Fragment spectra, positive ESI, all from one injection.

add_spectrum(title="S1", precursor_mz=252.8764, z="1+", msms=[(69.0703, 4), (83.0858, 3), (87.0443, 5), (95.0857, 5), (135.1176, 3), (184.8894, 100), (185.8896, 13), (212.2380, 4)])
No confident match or formula. RT = 6.5 min

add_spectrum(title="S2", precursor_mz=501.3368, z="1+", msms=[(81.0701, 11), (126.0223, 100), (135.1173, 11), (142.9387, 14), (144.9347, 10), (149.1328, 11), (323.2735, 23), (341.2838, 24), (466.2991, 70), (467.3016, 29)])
Taurolithocholic acid, CC(CCC(=O)NCCS(=O)(=O)O)C1CCC2C3CCC4CC(O)CCC4(C)C3CCC12C or a close isomer (C26H45NO5S, [M+NH4]+). Confidence 0.93. RT = 4.6 min.
Peak formulas, by exact mass: 81.0701 C6H9+; 126.0223 C2H8NO3S+; 135.1173 C10H15+; 149.1328 C11H17+; 323.2735 C24H35+ loss of C2H14N2O5S; 341.2838 C24H37O+ loss of C2H12N2O4S; 466.2991 C26H44NO4S+ loss of H2O + NH3
Structure candidates for C26H45NO5S [M+NH4]+, most likely first: Taurolithocholic acid, CC(CCC(=O)NCCS(=O)(=O)O)C1CCC2C3CCC4CC(O)CCC4(C)C3CCC12C (0.41); CC(CCC(=O)NCCS(=O)(=O)O)C1CCC2C3CCC4CC(O)CCC4(C)C3CC(C)C12 (0.03); other (0.56)

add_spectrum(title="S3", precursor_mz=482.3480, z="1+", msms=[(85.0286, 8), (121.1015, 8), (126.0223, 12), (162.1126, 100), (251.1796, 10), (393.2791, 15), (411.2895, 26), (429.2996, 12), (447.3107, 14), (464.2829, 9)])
The ion is C27H48NO6+. Confidence 0.99. RT = 4.1 min.
Peak formulas, by exact mass: 85.0286 C4H5O2+; 121.1015 C9H13+; 162.1126 C7H16NO3+; 251.1796 C19H23+; 393.2791 C27H37O2+ loss of H11NO4; 411.2895 C27H39O3+ loss of H9NO3; 429.2996 C27H41O4+ loss of 2 H2O + NH3; 447.3107 C27H43O5+ loss of H2O + NH3

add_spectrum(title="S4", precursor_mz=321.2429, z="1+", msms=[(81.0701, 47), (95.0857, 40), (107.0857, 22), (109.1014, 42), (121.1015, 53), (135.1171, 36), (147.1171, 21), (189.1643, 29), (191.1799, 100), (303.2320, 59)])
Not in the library, but it fragments like Sclareolide (CC1(C)CCCC2(C)C1CCC1(C)OC(=O)CC12) offset by +70.0419 = +C4H6O. Formula C20H32O3, [M+H]+. The formula is firmer than the structure. RT = 4.6 min.
Peak formulas, by exact mass: 81.0701 C6H9+; 95.0857 C7H11+; 107.0857 C8H11+; 109.1014 C8H13+; 121.1015 C9H13+; 135.1171 C10H15+ loss of C10H18O3; 147.1171 C11H15+ loss of C9H18O3; 189.1643 C14H21+ loss of C6H12O3; 191.1799 C14H23+ loss of C6H10O3; 303.2320 C20H31O2+ loss of H2O

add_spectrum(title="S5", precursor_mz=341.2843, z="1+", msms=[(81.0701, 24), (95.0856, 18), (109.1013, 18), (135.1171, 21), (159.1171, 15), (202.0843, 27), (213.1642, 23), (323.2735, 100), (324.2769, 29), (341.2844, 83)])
The ion is C24H37O+. Confidence 1.00. RT = 5.7 min.
Peak formulas, by exact mass: 81.0701 C6H9+; 95.0856 C7H11+; 109.1013 C8H13+; 135.1171 C10H15+; 159.1171 C12H15+ loss of C12H22O; 213.1642 C16H21+ loss of C8H16O; 323.2735 C24H35+ loss of H2O; 341.2844 C24H37O+ precursor

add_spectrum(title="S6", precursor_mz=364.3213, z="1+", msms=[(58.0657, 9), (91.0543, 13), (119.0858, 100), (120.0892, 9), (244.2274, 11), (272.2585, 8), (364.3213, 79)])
The ion is C23H42NO2+. Confidence 1.00. RT = 3.7 min.
Peak formulas, by exact mass: 58.0657 C3H8N+; 91.0543 C7H7+; 119.0858 C9H11+; 244.2274 C14H30NO2+ loss of C9H12; 272.2585 C16H34NO2+ loss of C7H8; 364.3213 C23H42NO2+ precursor

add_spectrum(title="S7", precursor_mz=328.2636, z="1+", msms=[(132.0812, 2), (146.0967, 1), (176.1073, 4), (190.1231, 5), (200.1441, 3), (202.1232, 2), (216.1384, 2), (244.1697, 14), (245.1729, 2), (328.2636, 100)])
The ion is C22H34NO+. Confidence 0.99. RT = 4.3 min.
Peak formulas, by exact mass: 132.0812 C9H10N+ loss of C13H24O; 146.0967 C10H12N+ loss of C12H22O; 176.1073 C11H14NO+ loss of C11H20; 190.1231 C12H16NO+ loss of C10H18; 200.1441 C14H18N+ loss of C8H16O; 202.1232 C13H16NO+ loss of C9H18; 216.1384 C14H18NO+ loss of C8H16; 244.1697 C16H22NO+ loss of C6H12; 328.2636 C22H34NO+ precursor

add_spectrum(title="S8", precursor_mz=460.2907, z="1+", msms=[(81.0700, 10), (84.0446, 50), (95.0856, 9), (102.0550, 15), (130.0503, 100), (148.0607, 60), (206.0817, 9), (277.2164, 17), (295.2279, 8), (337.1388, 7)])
Likely formula C23H41NO8 ([M+H]+, ion C23H42NO8+). Likely class: Carboxylic acids and derivatives. Confidence 0.91. RT = 3.5 min.
Peak formulas, by exact mass: 81.0700 C6H9+; 84.0446 C4H6NO+; 95.0856 C7H11+; 102.0550 C4H8NO2+; 130.0503 C5H8NO3+; 148.0607 C5H10NO4+; 206.0817 C11H12NO3+; 277.2164 C18H29O2+ loss of C5H13NO6; 295.2279 C18H31O3+ loss of C5H11NO5

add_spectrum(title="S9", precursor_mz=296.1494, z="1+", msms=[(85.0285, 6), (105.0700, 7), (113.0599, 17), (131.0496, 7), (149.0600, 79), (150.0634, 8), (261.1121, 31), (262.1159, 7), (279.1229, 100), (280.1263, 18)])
Likely formula C15H18O5 ([M+NH4]+, ion C15H22NO5+). Confidence 0.98. RT = 3.5 min.
Peak formulas, by exact mass: 85.0285 C4H5O2+; 105.0700 C8H9+ loss of C7H13NO5; 113.0599 C6H9O2+ loss of C9H13NO3; 131.0496 C9H7O+ loss of C6H15NO4; 149.0600 C9H9O2+ loss of C6H13NO3; 261.1121 C15H17O4+ loss of H2O + NH3; 279.1229 C15H19O5+ loss of NH3
Structure candidates for C15H18O5 [M+NH4]+, most likely first: CC(CC(=O)CC(C)c1ccc(C(=O)O)cc1)C(=O)O (in silico) (0.12); other (0.88)

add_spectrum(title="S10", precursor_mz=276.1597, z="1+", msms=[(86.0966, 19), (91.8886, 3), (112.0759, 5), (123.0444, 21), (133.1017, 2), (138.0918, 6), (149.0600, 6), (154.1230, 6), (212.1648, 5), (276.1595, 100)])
Likely formula C16H21NO3 ([M+H]+, ion C16H22NO3+). Confidence 0.92. RT = 3.6 min.
Peak formulas, by exact mass: 86.0966 C5H12N+ loss of C11H10O3; 112.0759 C6H10NO+ loss of C10H12O2; 123.0444 C7H7O2+ loss of C9H15NO; 133.1017 C10H13+ loss of C6H9NO3; 138.0918 C8H12NO+ loss of C8H10O2; 149.0600 C9H9O2+ loss of C7H13NO; 154.1230 C9H16NO+ loss of C7H6O2; 276.1595 C16H22NO3+ precursor
Structure candidates for C16H21NO3 [M+H]+, most likely first: O=C(C=CCCc1ccc(O)c(O)c1)N1CCCCC1 (in silico) (0.18); other (0.82)

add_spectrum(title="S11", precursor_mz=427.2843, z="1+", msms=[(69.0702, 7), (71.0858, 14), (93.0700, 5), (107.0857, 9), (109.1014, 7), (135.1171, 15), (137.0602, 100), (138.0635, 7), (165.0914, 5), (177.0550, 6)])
The ion is C27H39O4+. Confidence 0.99. RT = 6.3 min.
Peak formulas, by exact mass: 69.0702 C5H9+; 71.0858 C5H11+; 93.0700 C7H9+; 107.0857 C8H11+; 109.1014 C8H13+; 135.1171 C10H15+; 137.0602 C8H9O2+; 165.0914 C10H13O2+; 177.0550 C10H9O3+

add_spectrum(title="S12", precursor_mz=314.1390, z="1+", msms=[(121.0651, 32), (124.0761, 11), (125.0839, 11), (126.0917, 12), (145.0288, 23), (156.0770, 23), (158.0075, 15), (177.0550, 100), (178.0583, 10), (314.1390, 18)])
Level 3: C18H19NO4 | [M+H]+ | feruloyltyramine or isomer | COc1cc(C=CC(O)=NCCc2ccc(O)cc2)ccc1O. RT = 3.4 min.
Peak formulas, by exact mass: 121.0651 C8H9O+ loss of C10H11NO3; 145.0288 C9H5O2+ loss of C9H15NO2; 177.0550 C10H9O3+ loss of C8H11NO; 314.1390 C18H20NO4+ precursor

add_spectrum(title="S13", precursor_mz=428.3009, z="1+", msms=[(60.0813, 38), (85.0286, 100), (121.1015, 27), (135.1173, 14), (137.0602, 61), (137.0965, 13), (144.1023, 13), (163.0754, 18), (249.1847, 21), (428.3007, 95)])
Fragments are those of a acylcarnitine. Mass fits CAR 16:2;O2, C23H41NO6, as [M+H]+. RT = 4.0 min.
Peak formulas, by exact mass: 60.0813 C3H10N+; 85.0286 C4H5O2+; 121.1015 C9H13+; 135.1173 C10H15+; 137.0602 C8H9O2+; 137.0965 C9H13O+; 144.1023 C7H14NO2+; 163.0754 C10H11O2+; 249.1847 C16H25O2+ loss of C7H17NO4; 428.3007 C23H42NO6+ precursor

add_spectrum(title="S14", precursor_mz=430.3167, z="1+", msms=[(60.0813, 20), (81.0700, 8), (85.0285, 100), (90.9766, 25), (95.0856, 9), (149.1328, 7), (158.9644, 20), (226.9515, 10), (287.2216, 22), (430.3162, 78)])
CAR 16:1;O2, C23H43NO6, [M+H]+; acylcarnitine by its class-specific fragments. RT = 4.2 min.
Peak formulas, by exact mass: 60.0813 C3H10N+; 81.0700 C6H9+; 85.0285 C4H5O2+; 95.0856 C7H11+; 149.1328 C11H17+; 287.2216 C16H31O4+ loss of C7H13NO2; 430.3162 C23H44NO6+ precursor

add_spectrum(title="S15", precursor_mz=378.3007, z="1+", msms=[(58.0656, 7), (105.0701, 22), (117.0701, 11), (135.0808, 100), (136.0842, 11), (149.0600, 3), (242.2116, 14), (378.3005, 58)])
The ion is C23H40NO3+. Confidence 1.00. RT = 3.5 min.
Peak formulas, by exact mass: 58.0656 C3H8N+; 105.0701 C8H9+; 117.0701 C9H9+; 135.0808 C9H11O+; 242.2116 C14H28NO2+ loss of C9H12O; 378.3005 C23H40NO3+ precursor

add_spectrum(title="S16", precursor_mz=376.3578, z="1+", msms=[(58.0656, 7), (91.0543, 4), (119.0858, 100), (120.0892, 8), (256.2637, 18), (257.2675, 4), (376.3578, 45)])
Likely formula C25H46NO ([M]+, ion C25H46NO+). Confidence 0.75. RT = 4.5 min.
Peak formulas, by exact mass: 58.0656 C3H8N+; 91.0543 C7H7+; 119.0858 C9H11+; 256.2637 C16H34NO+ loss of C9H12; 376.3578 C25H46NO+ precursor
Structure candidates for C25H46NO [M]+, most likely first: CCc1ccc(C[N+](C)(C)CCCCCCCCCCCCCCO)cc1 (in silico) (0.15); other (0.85)

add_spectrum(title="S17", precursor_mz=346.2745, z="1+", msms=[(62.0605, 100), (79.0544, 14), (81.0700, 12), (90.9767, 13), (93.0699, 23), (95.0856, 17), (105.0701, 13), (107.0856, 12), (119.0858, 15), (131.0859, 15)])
[M+H]+ of NAE 20:5, C22H35NO2 (rule-based lipid annotation). RT = 5.6 min.
Peak formulas, by exact mass: 62.0605 C2H8NO+; 79.0544 C6H7+; 81.0700 C6H9+; 93.0699 C7H9+; 95.0856 C7H11+; 105.0701 C8H9+; 107.0856 C8H11+; 119.0858 C9H11+; 131.0859 C10H11+

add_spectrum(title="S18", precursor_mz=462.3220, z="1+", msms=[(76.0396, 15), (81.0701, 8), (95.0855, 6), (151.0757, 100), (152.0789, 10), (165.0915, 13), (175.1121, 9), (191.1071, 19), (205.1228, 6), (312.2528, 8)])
The ion is C27H44NO5+. Confidence 1.00. RT = 5.6 min.
Peak formulas, by exact mass: 76.0396 C2H6NO2+; 81.0701 C6H9+; 95.0855 C7H11+; 151.0757 C9H11O2+; 165.0915 C10H13O2+; 175.1121 C12H15O+; 191.1071 C12H15O2+; 205.1228 C13H17O2+

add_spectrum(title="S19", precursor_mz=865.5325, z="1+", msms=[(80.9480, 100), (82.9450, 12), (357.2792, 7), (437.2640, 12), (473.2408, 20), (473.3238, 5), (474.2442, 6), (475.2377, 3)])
Unknown. RT = 4.9 min

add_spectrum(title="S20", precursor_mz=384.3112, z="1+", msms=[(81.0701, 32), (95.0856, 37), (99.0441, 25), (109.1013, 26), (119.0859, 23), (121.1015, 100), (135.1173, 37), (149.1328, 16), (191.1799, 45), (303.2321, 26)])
Ion formula probably C22H42NO4+. Likely class: Prenol lipids. Confidence 0.90. RT = 4.6 min.
Peak formulas, by exact mass: 81.0701 C6H9+; 95.0856 C7H11+; 99.0441 C5H7O2+; 109.1013 C8H13+; 119.0859 C9H11+; 121.1015 C9H13+; 135.1173 C10H15+; 149.1328 C11H17+; 191.1799 C14H23+ loss of C8H19NO4; 303.2321 C20H31O2+ loss of C2H11NO2

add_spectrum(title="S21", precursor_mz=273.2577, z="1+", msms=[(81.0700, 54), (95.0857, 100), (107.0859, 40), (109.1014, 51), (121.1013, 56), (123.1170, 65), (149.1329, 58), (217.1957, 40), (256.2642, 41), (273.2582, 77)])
The ion is C20H33+. Confidence 0.98. RT = 6.8 min.
Peak formulas, by exact mass: 81.0700 C6H9+ loss of C14H24; 95.0857 C7H11+ loss of C13H22; 107.0859 C8H11+ loss of C12H22; 109.1014 C8H13+ loss of C12H20; 121.1013 C9H13+ loss of C11H20; 123.1170 C9H15+ loss of C11H18; 149.1329 C11H17+ loss of C9H16; 217.1957 C16H25+ loss of C4H8; 273.2582 C20H33+ precursor

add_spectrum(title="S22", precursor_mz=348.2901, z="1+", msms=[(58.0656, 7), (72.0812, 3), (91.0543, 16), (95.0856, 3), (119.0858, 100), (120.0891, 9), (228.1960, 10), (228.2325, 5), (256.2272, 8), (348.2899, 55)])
Ion formula probably C22H38NO2+. This ion alone may not settle the call. Confidence 0.69. RT = 4.0 min.
Peak formulas, by exact mass: 58.0656 C3H8N+; 91.0543 C7H7+; 119.0858 C9H11+; 228.1960 C13H26NO2+ loss of C9H12; 228.2325 C14H30NO+ loss of C8H8O; 256.2272 C15H30NO2+ loss of C7H8; 348.2899 C22H38NO2+ precursor

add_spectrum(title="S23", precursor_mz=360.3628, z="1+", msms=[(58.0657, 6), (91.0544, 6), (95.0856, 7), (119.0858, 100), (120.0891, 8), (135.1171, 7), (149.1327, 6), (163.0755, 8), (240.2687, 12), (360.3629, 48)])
The ion is C25H46N+. Confidence 0.99. RT = 5.7 min.
Peak formulas, by exact mass: 58.0657 C3H8N+; 91.0544 C7H7+; 95.0856 C7H11+; 119.0858 C9H11+; 135.1171 C10H15+; 149.1327 C11H17+; 240.2687 C16H34N+ loss of C9H12; 360.3629 C25H46N+ precursor

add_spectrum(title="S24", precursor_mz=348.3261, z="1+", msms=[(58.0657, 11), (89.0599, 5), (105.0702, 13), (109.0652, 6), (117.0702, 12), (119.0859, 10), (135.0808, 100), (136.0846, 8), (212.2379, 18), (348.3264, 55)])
The ion is C23H42NO+. Likely class: Benzene and substituted derivatives. Confidence 1.00. RT = 4.6 min.
Peak formulas, by exact mass: 58.0657 C3H8N+; 105.0702 C8H9+; 109.0652 C7H9O+; 117.0702 C9H9+; 119.0859 C9H11+; 135.0808 C9H11O+; 212.2379 C14H30N+ loss of C9H12O; 348.3264 C23H42NO+ precursor

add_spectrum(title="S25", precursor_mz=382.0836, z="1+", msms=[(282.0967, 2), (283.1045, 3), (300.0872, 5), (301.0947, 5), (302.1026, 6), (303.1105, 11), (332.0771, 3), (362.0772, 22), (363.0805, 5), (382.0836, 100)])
Putatively celecoxib (C17H14F3N3O2S, [M+H]+): Cc1ccc(-c2cc(C(F)(F)F)nn2-c2ccc(S(N)(=O)=O)cc2)cc1. RT = 5.0 min.
Peak formulas, by exact mass: 282.0967 C17H12F2N2+•; 283.1045 C17H13F2N2+ loss of H2FNO2S; 300.0872 C17H11F3N2+•; 301.0947 C17H12F3N2+ from *c1ccc(-n2nc(C(F)(F)F)cc2-c2ccc(C)cc2)cc1; 302.1026 C17H13F3N2+•; 303.1105 C17H14F3N2+ from *c1ccc(-n2nc(C(F)(F)F)cc2-c2ccc(C)cc2)cc1; 332.0771 C17H11F3N2O2+•; 362.0772 C17H14F2N3O2S+ loss of HF; 382.0836 C17H15F3N3O2S+ precursor

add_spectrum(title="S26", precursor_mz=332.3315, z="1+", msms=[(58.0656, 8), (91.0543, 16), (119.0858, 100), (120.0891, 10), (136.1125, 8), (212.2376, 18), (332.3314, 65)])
The ion is C23H42N+. Confidence 1.00. RT = 5.3 min.
Peak formulas, by exact mass: 58.0656 C3H8N+; 91.0543 C7H7+; 119.0858 C9H11+; 136.1125 C9H14N+ loss of C14H28; 212.2376 C14H30N+ loss of C9H12; 332.3314 C23H42N+ precursor

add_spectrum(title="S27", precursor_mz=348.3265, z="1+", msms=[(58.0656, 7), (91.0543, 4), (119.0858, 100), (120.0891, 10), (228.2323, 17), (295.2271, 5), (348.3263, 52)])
The ion is C23H42NO+. Likely class: Benzene and substituted derivatives. Confidence 0.96. RT = 4.1 min.
Peak formulas, by exact mass: 58.0656 C3H8N+; 119.0858 C9H11+; 228.2323 C14H30NO+ loss of C9H12; 348.3263 C23H42NO+ precursor

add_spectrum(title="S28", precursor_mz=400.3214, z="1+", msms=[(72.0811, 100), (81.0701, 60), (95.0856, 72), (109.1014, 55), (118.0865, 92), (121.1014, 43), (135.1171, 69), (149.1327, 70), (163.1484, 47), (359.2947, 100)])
Ion formula probably C26H42NO2+. Confidence 0.58. RT = 5.8 min.
Peak formulas, by exact mass: 72.0811 C4H10N+; 81.0701 C6H9+; 95.0856 C7H11+; 109.1014 C8H13+; 118.0865 C5H12NO2+; 121.1014 C9H13+; 135.1171 C10H15+; 149.1327 C11H17+; 163.1484 C12H19+; 359.2947 C24H39O2+ loss of C2H3N

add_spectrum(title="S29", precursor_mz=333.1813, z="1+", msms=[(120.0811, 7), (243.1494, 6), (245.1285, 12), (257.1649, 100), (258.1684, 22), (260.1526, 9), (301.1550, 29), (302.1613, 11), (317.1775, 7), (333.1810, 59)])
Likely formula C18H24N2O4 ([M+H]+, ion C18H25N2O4+). Confidence 0.95. RT = 3.5 min.
Peak formulas, by exact mass: 120.0811 C8H10N+; 243.1494 C15H19N2O+ loss of C3H6O3; 245.1285 C14H17N2O2+ loss of C4H8O2; 257.1649 C16H21N2O+ loss of C2H4O3; 301.1550 C17H21N2O3+ loss of CH4O; 333.1810 C18H25N2O4+ precursor

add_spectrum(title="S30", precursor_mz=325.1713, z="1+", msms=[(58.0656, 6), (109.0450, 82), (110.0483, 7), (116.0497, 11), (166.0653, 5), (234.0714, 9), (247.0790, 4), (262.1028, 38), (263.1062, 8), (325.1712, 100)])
[M+H]+ of Citalopram (C20H21FN2O); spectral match. CN(C)CCCC1(c2ccc(F)cc2)OCc2cc(C#N)ccc21. RT = 3.4 min.
Peak formulas, by exact mass: 58.0656 C3H8N+ dimethyliminium; 109.0450 C7H6F+ fluorobenzyl; 116.0497 C8H6N+; 166.0653 C12H8N+ loss of C8H14FNO; 262.1028 C18H13FN+ loss of C2H9NO; 325.1712 C20H22FN2O+ precursor

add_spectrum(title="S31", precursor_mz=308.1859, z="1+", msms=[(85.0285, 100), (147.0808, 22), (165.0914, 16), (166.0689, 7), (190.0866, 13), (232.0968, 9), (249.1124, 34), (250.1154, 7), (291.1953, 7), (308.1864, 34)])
The ion is C17H26NO4+. Confidence 1.00. RT = 3.3 min.
Peak formulas, by exact mass: 85.0285 C4H5O2+; 147.0808 C10H11O+ loss of C7H15NO3; 165.0914 C10H13O2+ loss of C7H13NO2; 190.0866 C11H12NO2+ loss of C6H14O2; 249.1124 C14H17O4+ loss of C3H9N; 308.1864 C17H26NO4+ precursor
Structure candidates for C17H25NO4 [M+H]+, most likely first: CC(C)c1ccc(C(=O)OC(CC(=O)[O-])C[N+](C)(C)C)cc1 (in silico) (0.13); CCCc1ccc(C(=O)OC(CC(=O)[O-])C[N+](C)(C)C)cc1 (in silico) (0.04); other (0.83)

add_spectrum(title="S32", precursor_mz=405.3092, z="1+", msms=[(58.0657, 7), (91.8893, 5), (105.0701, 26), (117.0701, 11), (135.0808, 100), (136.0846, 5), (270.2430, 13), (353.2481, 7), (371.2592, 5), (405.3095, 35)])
Likely formula C22H42N2O3 ([M+Na]+, ion C22H42N2NaO3+). This ion alone may not settle the call. Confidence 0.92. RT = 3.9 min.
Peak formulas, by exact mass: 58.0657 C3H8N+; 105.0701 C8H9+; 117.0701 C9H9+; 135.0808 C9H11O+; 270.2430 C16H32NO2+ loss of C6H10NNaO; 405.3095 C22H42N2NaO3+ precursor

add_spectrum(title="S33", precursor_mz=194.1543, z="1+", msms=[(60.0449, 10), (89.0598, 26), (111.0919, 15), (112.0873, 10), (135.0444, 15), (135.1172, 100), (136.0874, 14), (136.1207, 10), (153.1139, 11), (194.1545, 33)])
The ion is C12H20NO+. This ion alone may not settle the call. Confidence 0.92. RT = 7.3 min.
Peak formulas, by exact mass: 60.0449 C2H6NO+ loss of C10H14; 135.1172 C10H15+ loss of C2H5NO; 194.1545 C12H20NO+ precursor

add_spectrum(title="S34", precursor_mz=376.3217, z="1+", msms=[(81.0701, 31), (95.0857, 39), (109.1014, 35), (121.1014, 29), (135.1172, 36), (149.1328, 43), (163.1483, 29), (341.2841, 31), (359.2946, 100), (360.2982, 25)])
The ion is C24H42NO2+. Confidence 1.00. RT = 5.8 min.
Peak formulas, by exact mass: 81.0701 C6H9+; 95.0857 C7H11+; 109.1014 C8H13+; 121.1014 C9H13+; 135.1172 C10H15+; 149.1328 C11H17+; 163.1483 C12H19+; 341.2841 C24H37O+ loss of H2O + NH3; 359.2946 C24H39O2+ loss of NH3

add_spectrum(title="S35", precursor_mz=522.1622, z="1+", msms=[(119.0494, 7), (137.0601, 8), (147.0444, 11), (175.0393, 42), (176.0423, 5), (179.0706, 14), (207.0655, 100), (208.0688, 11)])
The ion is C24H28NO12+. Confidence 0.95. RT = 3.3 min.
Peak formulas, by exact mass: 119.0494 C8H7O+; 137.0601 C8H9O2+; 147.0444 C9H7O2+; 175.0393 C10H7O3+; 179.0706 C10H11O3+; 207.0655 C11H11O4+

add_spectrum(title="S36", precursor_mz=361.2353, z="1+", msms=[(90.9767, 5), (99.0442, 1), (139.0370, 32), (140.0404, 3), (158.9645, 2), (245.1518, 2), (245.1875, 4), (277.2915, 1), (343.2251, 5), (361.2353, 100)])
Likely formula C20H34O4 ([M+Na]+, ion C20H34NaO4+). Confidence 0.94. RT = 4.6 min.
Peak formulas, by exact mass: 99.0442 C5H7O2+; 139.0370 C5H8NaO3+; 245.1518 C14H22NaO2+ loss of C6H12O2; 245.1875 C15H26NaO+ loss of C5H8O3; 343.2251 C20H32NaO3+ loss of H2O; 361.2353 C20H34NaO4+ precursor

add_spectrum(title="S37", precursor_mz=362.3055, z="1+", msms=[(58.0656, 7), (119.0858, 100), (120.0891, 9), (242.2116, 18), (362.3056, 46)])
The ion is C23H40NO2+. Confidence 1.00. RT = 4.1 min.
Peak formulas, by exact mass: 58.0656 C3H8N+; 119.0858 C9H11+; 242.2116 C14H28NO2+ loss of C9H12; 362.3056 C23H40NO2+ precursor

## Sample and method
Species: Homo sapiens
Mass spectrometer: Q Exactive
Preparation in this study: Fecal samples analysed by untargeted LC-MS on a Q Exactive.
Material: feces
Clinical group: inflammatory bowel disease
Data set: IBD Stool Samples Metabolomics
Accession: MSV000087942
